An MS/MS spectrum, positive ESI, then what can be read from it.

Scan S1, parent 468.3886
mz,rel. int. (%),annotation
57.0705,27,C4H9+
62.0604,7,
69.0702,6,C5H9+
71.0860,35,C5H11+
75.0443,5,C3H7O2+
81.0699,5,C6H9+
85.1015,22,C6H13+
89.0599,100,
91.0544,5,C7H7+
93.0702,5,C7H9+
95.0859,7,C7H11+
123.0443,6,C7H7O2+
133.0862,49,
135.0032,6,
136.0758,61,
165.0550,54,
177.1130,10,
182.0810,35,
265.1371,5,
265.7662,6,
283.1742,11,C12H27O7+
451.3674,8,
-> Composition C24H54NO7+; not identified further. Retention time: 428 s.
